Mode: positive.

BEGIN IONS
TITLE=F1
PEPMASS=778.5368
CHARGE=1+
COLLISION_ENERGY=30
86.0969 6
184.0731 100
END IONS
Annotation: C44H77NO8P+; most likely C44H76NO8P as [M+H]+. No structure assigned. Class: Glycerophospholipids. tR 952 s.

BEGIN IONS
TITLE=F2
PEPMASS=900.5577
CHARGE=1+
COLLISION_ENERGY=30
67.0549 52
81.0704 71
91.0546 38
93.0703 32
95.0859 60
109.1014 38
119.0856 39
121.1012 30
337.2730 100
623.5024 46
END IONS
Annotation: Fragment formulas: 337.2730 C21H37O3+, 95.0859 C7H11+, 81.0704 C6H9+, 67.0549 C5H7+. PI 38:6, C47H79O13P, [M+NH4]+; phosphatidylinositol by its class-specific fragments. Only the total of carbons and double bonds is known. tR 966 s.

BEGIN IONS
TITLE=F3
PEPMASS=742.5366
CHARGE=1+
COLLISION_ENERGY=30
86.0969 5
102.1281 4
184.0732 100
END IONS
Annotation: Main product ions: 184.0732 C5H15NO4P+, 102.1281 C6H16N+, 86.0969 C5H12N+. Ion formula C41H77NO8P+; adduct and structure open. Class: Glycerophospholipids. tR 977 s.

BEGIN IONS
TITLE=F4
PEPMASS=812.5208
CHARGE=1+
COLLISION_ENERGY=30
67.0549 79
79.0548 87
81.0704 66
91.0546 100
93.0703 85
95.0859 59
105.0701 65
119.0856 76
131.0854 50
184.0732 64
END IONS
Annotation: Ion formula C47H75NO8P+; adduct and structure open. tR 976 s.

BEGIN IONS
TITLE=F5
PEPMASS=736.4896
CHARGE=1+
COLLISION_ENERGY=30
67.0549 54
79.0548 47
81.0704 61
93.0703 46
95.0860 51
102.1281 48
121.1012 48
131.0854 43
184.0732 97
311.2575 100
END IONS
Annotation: Ion formula C41H71NO8P+; adduct and structure open. Class: Glycerophospholipids. tR 950 s.

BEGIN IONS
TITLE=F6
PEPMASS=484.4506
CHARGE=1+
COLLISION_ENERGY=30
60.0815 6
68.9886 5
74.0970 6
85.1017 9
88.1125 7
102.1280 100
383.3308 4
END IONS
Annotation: Level 4: C33H57NO | [M+H]+. tR 979 s.

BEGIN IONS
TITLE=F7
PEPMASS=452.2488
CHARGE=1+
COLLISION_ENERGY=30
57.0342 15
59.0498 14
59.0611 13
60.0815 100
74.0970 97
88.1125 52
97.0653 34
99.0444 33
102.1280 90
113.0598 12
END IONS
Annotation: Formula only (level 4): ion C20H38NO10+; adduct uncertain. tR 976 s.

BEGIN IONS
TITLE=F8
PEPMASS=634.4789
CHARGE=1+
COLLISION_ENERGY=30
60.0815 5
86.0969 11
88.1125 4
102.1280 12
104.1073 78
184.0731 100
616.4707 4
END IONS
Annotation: Main product ions: 184.0731 C5H15NO4P+, 104.1073 C5H14NO+, 102.1280 C6H16N+, 86.0969 C5H12N+. C34H69NO7P+; most likely C34H68NO7P as [M+H]+. No structure assigned. tR 971 s.

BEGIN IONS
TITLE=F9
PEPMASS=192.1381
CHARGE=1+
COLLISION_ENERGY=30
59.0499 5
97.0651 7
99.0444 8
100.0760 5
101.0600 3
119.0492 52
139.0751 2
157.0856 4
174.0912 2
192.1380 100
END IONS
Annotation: Main product ions: 119.0492 C8H7O+, 100.0760 C5H10NO+, 97.0651 C6H9O+, 59.0499 C3H7O+. Ion formula C12H18NO+; adduct and structure open. Class: Benzene and substituted derivatives. tR 959 s.

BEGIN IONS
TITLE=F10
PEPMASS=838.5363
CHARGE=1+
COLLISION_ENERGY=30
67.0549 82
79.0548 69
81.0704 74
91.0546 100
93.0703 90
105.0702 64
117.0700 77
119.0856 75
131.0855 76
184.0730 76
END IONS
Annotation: Fragments: 93.0703 C7H9+, 91.0546 C7H7+, 67.0549 C5H7+. Ion formula C49H77NO8P+; adduct and structure open. tR 986 s.

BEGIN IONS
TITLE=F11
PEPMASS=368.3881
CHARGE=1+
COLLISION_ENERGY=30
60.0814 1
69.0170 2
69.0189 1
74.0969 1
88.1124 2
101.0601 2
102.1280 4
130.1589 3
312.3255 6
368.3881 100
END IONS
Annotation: Assigned ions: 312.3255 C20H42NO+, 130.1589 C8H20N+, 102.1280 C6H16N+, 88.1124 C5H14N+, 74.0969 C4H12N+, 60.0814 C3H10N+. Ion formula C24H50NO+; adduct and structure open. Class: Fatty Acyls. tR 980 s.
Possible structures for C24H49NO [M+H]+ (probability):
N,N-dibutylhexadecanamide, CCCCCCCCCCCCCCCC(=O)N(CCCC)CCCC 0.16
none of these 0.84

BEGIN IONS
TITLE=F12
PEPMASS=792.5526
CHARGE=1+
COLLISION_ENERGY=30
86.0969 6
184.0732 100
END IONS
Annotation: Fragment formulas: 184.0732 C5H15NO4P+, 86.0969 C5H12N+. Ion formula C45H79NO8P+; adduct and structure open. Class: Glycerophospholipids. tR 980 s.

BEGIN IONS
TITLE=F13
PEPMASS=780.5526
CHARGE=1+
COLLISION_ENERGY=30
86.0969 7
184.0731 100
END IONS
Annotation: Fragments are those of a phosphatidylcholine. Mass fits PC 36:5, C44H78NO8P, as [M+H]+. tR 985 s.

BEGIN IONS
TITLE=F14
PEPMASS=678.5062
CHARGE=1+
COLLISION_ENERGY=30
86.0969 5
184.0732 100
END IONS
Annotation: C36H73NO8P+; most likely C36H72NO8P as [M+H]+. No structure assigned. tR 989 s.

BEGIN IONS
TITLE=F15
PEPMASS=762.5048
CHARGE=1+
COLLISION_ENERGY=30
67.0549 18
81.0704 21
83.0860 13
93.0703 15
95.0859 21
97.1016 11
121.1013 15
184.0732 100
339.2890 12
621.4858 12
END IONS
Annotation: Assigned ions: 184.0732 C5H15NO4P+, 121.1013 C9H13+, 95.0859 C7H11+, 93.0703 C7H9+, 81.0704 C6H9+, 67.0549 C5H7+. Ion formula C43H73NO8P+; adduct and structure open. Class: Glycerophospholipids. tR 986 s.

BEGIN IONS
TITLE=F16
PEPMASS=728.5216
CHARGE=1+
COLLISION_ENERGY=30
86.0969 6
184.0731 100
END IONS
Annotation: Peaks explained: 184.0731 C5H15NO4P+, 86.0969 C5H12N+. Lipid: PC 32:3 (C40H74NO8P, [M+H]+). tR 971 s.

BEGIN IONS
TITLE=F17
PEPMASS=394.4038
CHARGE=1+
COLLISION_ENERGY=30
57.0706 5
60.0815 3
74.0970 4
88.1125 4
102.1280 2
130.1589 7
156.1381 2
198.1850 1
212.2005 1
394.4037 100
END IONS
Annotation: Fragments: 130.1589 C8H20N+, 88.1125 C5H14N+, 74.0970 C4H12N+, 57.0706 C4H9+. Ion formula C26H52NO+; adduct and structure open. tR 982 s.

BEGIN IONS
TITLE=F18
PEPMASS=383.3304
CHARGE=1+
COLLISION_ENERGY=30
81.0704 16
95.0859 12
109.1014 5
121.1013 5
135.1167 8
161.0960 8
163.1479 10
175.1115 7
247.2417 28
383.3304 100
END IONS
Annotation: Main product ions: 247.2417 C18H31+, 163.1479 C12H19+, 95.0859 C7H11+, 81.0704 C6H9+. Putatively Cholest-4,6-Dien-3-One (C27H42O, [M+H]+): CC(C)CCCC(C)C1CCC2C3C=CC4=CC(=O)CCC4(C)C3CCC12C The isomer CC(C)CCCC(C)C1CCC2C3=CC=C4CC(=O)CCC4(C)C3CCC21C fits about as well. (Lipids and lipid-like molecules > Steroids and steroid derivatives). tR 976 s.

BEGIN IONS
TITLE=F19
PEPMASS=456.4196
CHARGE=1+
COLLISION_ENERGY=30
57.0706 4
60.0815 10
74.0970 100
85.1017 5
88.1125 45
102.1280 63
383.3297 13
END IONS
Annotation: Main product ions: 102.1280 C6H16N+, 88.1125 C5H14N+, 74.0970 C4H12N+. Level 4: C31H53NO | [M+H]+. tR 983 s.

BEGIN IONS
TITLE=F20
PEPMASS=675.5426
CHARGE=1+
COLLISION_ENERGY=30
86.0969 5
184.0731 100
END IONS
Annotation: Assigned ions: 184.0731 C5H15NO4P+, 86.0969 C5H12N+. Lipid: SM 32:1;O2 (C37H75N2O6P, [M+H]+). tR 989 s.

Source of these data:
Source: Homo sapiens
Instrument: Thermo Q Exactive Orbitrap
Extract: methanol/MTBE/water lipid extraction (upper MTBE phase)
Strain: MiaPaCa-2
Material: pancreatic cancer cells
Sample: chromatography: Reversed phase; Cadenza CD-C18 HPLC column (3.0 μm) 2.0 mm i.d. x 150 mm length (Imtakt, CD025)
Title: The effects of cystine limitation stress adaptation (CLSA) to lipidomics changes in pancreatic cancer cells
